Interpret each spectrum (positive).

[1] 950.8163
m/z 67.0549 Th / 8114 C5H7+, 69.0706 Th / 4216 C5H9+, 71.0862 Th / 1844 C5H11+, 79.0548 Th / 4548 C6H7+, 81.0704 Th / 9999 C6H9+, 83.0861 Th / 3401 C6H11+, 91.0547 Th / 5278 C7H7+, 93.0703 Th / 5385 C7H9+, 95.0859 Th / 8964 C7H11+, 97.1016 Th / 2364 C7H13+, 105.0702 Th / 3740 C8H9+, 107.0858 Th / 3064 C8H11+, 109.1014 Th / 4172 C8H13+, 117.0700 Th / 2400 C9H9+, 119.0856 Th / 3659 C9H11+, 121.1012 Th / 4047 C9H13+, 131.0855 Th / 3371 C10H11+, 133.1011 Th / 2656 C10H13+, 135.1167 Th / 2688 C10H15+, 145.1009 Th / 2199 C11H13+, 313.2505 Th / 2175, 601.5179 Th / 1949, 603.5341 Th / 5766, 629.5493 Th / 2971, 649.5192 Th / 1990 C43H69O4+, 651.5345 Th / 5829 C43H71O4+, 653.5494 Th / 3174, 933.7883 Th / 2473
Assignment: Lipid: TG 58:7 (C61H104O6, [M+NH4]+). Only the total of carbons and double bonds is known. Observed at 18.5 min.

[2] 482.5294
m/z 55.0551 Th / 62, 57.0707 Th / 1025 C4H9+, 58.0660 Th / 729 C3H8N+, 69.0705 Th / 243 C5H9+, 71.0862 Th / 1200 C5H11+, 83.0860 Th / 69, 85.1017 Th / 717 C6H13+, 86.0969 Th / 53, 89.0601 Th / 56, 92.0205 Th / 273, 97.1017 Th / 168 C7H13+, 101.0598 Th / 52, 111.0442 Th / 78, 111.1171 Th / 57, 129.0545 Th / 162, 133.0855 Th / 67, 147.0644 Th / 55, 198.2224 Th / 51, 244.2627 Th / 462, 254.2843 Th / 51, 297.2410 Th / 70, 310.3465 Th / 2237, 311.3527 Th / 426, 312.3621 Th / 1238, 328.3572 Th / 2434 C21H46NO+, 328.3966 Th / 81, 329.3609 Th / 148, 482.5294 Th / 9999 C32H68NO+ (precursor)
Assignment: The ion is C32H68NO+. Estimated probability 0.99. Observed at 18.5 min.

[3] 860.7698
m/z 67.0550 Th / 6664 C5H7+, 69.0706 Th / 4680 C5H9+, 71.0862 Th / 2561 C5H11+, 79.0549 Th / 1836 C6H7+, 81.0705 Th / 8695 C6H9+, 83.0861 Th / 3869 C6H11+, 85.1017 Th / 1926 C6H13+, 91.0547 Th / 757 C7H7+, 93.0704 Th / 2433 C7H9+, 95.0860 Th / 9159 C7H11+, 97.1016 Th / 2350 C7H13+, 107.0858 Th / 1318 C8H11+, 109.1015 Th / 4477 C8H13+, 111.1172 Th / 998 C8H15+, 121.1013 Th / 2362 C9H13+, 123.1169 Th / 2209 C9H15+, 135.1168 Th / 1667 C10H15+, 137.1326 Th / 898 C10H17+, 149.1322 Th / 836 C11H17+, 263.2368 Th / 1022 C18H31O+, 561.4878 Th / 6952 C36H65O4+, 562.4918 Th / 820, 563.5032 Th / 9999 C36H67O4+, 564.5067 Th / 1158, 575.5034 Th / 3344 C37H67O4+, 587.5031 Th / 3103 C38H67O4+, 589.5200 Th / 1083 C38H69O4+, 601.5187 Th / 6093 C39H69O4+
Assignment: triacylglycerol; TG 51:3; C54H98O6; [M+NH4]+. Observed at 18.4 min.

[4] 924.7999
m/z 67.0550 Th / 8324 C5H7+, 69.0706 Th / 4287 C5H9+, 79.0549 Th / 4311 C6H7+, 81.0705 Th / 9999 C6H9+, 83.0861 Th / 3711 C6H11+, 91.0547 Th / 2934 C7H7+, 93.0703 Th / 5703 C7H9+, 95.0860 Th / 9355 C7H11+, 97.1016 Th / 1918 C7H13+, 105.0702 Th / 2224 C8H9+, 107.0858 Th / 3327 C8H11+, 109.1015 Th / 4602 C8H13+, 119.0856 Th / 2014 C9H11+, 121.1013 Th / 3955 C9H13+, 123.1168 Th / 1643 C9H15+, 131.0857 Th / 1129 C10H11+, 133.1012 Th / 1373 C10H13+, 135.1168 Th / 2462 C10H15+, 149.1323 Th / 1539 C11H17+, 163.1480 Th / 1142 C12H19+, 289.2522 Th / 1268, 575.5023 Th / 2123, 601.5187 Th / 6747 C39H69O4+, 625.5188 Th / 7031 C41H69O4+, 627.5339 Th / 6376, 651.5336 Th / 1626, 907.7733 Th / 2044, 924.7979 Th / 1226 C59H106NO6+ (precursor)
Assignment: [M+NH4]+ of TG 56:6, C59H102O6 (rule-based lipid annotation). Observed at 18.4 min.

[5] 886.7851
m/z 67.0550 Th / 6835 C5H7+, 69.0706 Th / 4133 C5H9+, 71.0862 Th / 2815 C5H11+, 79.0549 Th / 2790 C6H7+, 81.0705 Th / 9999 C6H9+, 83.0861 Th / 3549 C6H11+, 85.1017 Th / 1838 C6H13+, 93.0704 Th / 4116 C7H9+, 95.0860 Th / 9618 C7H11+, 97.1016 Th / 2744 C7H13+, 107.0857 Th / 1987 C8H11+, 109.1014 Th / 4470 C8H13+, 121.1014 Th / 2961 C9H13+, 123.1169 Th / 1632 C9H15+, 133.1013 Th / 1205 C10H13+, 135.1168 Th / 2102 C10H15+, 236.2364 Th / 1378, 263.2355 Th / 1341, 264.2682 Th / 3740, 265.2726 Th / 2208, 587.5041 Th / 4704 C38H67O4+, 589.5184 Th / 9145, 590.5224 Th / 1468, 591.5353 Th / 2802 C38H71O4+, 599.5038 Th / 5439 C39H67O4+, 601.5195 Th / 2759 C39H69O4+, 867.8318 Th / 1350, 869.7535 Th / 1321
Assignment: triacylglycerol; TG 53:4; C56H100O6; [M+NH4]+. Observed at 18.5 min.

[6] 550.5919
m/z 57.0707 Th / 961 C4H9+, 58.0659 Th / 224 C3H8N+, 60.0452 Th / 133 C2H6NO+, 67.0549 Th / 123 C5H7+, 69.0705 Th / 409 C5H9+, 71.0862 Th / 1095 C5H11+, 81.0703 Th / 394 C6H9+, 83.0860 Th / 254 C6H11+, 85.1018 Th / 406 C6H13+, 92.0202 Th / 97, 95.0860 Th / 455 C7H11+, 97.1014 Th / 84 C7H13+, 100.0764 Th / 60, 109.1015 Th / 128 C8H13+, 129.0493 Th / 54, 200.0809 Th / 59, 282.3153 Th / 1638 C19H40N+, 283.3183 Th / 75, 285.8940 Th / 65, 296.3317 Th / 330 C20H42N+, 297.3332 Th / 63, 338.3794 Th / 400 C23H48N+, 352.3946 Th / 106 C24H50N+, 352.8775 Th / 57, 490.0407 Th / 65, 550.5915 Th / 9999 C37H76NO+ (precursor)
Assignment: The ion is C37H76NO+. Estimated probability 0.92. Observed at 18.4 min.

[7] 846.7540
m/z 67.0549 Th / 6259 C5H7+, 69.0706 Th / 5082 C5H9+, 71.0862 Th / 5024 C5H11+, 79.0548 Th / 3115 C6H7+, 81.0705 Th / 9999 C6H9+, 83.0861 Th / 5712 C6H11+, 85.1017 Th / 3576 C6H13+, 91.0544 Th / 1499 C7H7+, 93.0704 Th / 4011 C7H9+, 95.0860 Th / 9477 C7H11+, 97.1015 Th / 3086 C7H13+, 107.0860 Th / 2961 C8H11+, 109.1015 Th / 4936 C8H13+, 111.0807 Th / 1378 C7H11O+, 121.1014 Th / 4089 C9H13+, 123.1169 Th / 2575 C9H15+, 133.1012 Th / 1476 C10H13+, 135.1169 Th / 3054 C10H15+, 163.1480 Th / 1267 C12H19+, 239.2358 Th / 1285, 313.2730 Th / 3056, 523.4727 Th / 1528 C33H63O4+, 547.4713 Th / 3527, 549.4879 Th / 7363 C35H65O4+, 551.5026 Th / 4148, 573.4885 Th / 6655 C37H65O4+, 575.5030 Th / 5829 C37H67O4+, 577.5204 Th / 3859 C37H69O4+
Assignment: [M+NH4]+ of TG 50:3, C53H96O6 (rule-based lipid annotation). Observed at 18.5 min.

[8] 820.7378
m/z 57.0707 Th / 5585 C4H9+, 67.0550 Th / 4531 C5H7+, 69.0706 Th / 4636 C5H9+, 71.0863 Th / 5053 C5H11+, 79.0547 Th / 1691 C6H7+, 81.0704 Th / 8354 C6H9+, 83.0861 Th / 4560 C6H11+, 85.1018 Th / 3144 C6H13+, 93.0703 Th / 3108 C7H9+, 95.0859 Th / 8691 C7H11+, 97.1015 Th / 3696 C7H13+, 107.0859 Th / 1697 C8H11+, 109.1014 Th / 4111 C8H13+, 111.0804 Th / 1792 C7H11O+, 121.1012 Th / 4560 C9H13+, 123.1169 Th / 2824 C9H15+, 135.1168 Th / 3205 C10H15+, 137.1324 Th / 1293 C10H17+, 184.0730 Th / 1330, 313.2732 Th / 2583, 521.4572 Th / 2636 C33H61O4+, 523.4724 Th / 5068 C33H63O4+, 547.4709 Th / 5449, 549.4868 Th / 9999, 550.4925 Th / 1882, 551.5026 Th / 1648, 575.5059 Th / 2192 C37H67O4+, 577.5200 Th / 1788 C37H69O4+
Assignment: Lipid: TG 48:2 (C51H94O6, [M+NH4]+). Observed at 18.5 min.

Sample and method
Organism or sample type: Homo sapiens
MS platform: Q-Exactive MS
Study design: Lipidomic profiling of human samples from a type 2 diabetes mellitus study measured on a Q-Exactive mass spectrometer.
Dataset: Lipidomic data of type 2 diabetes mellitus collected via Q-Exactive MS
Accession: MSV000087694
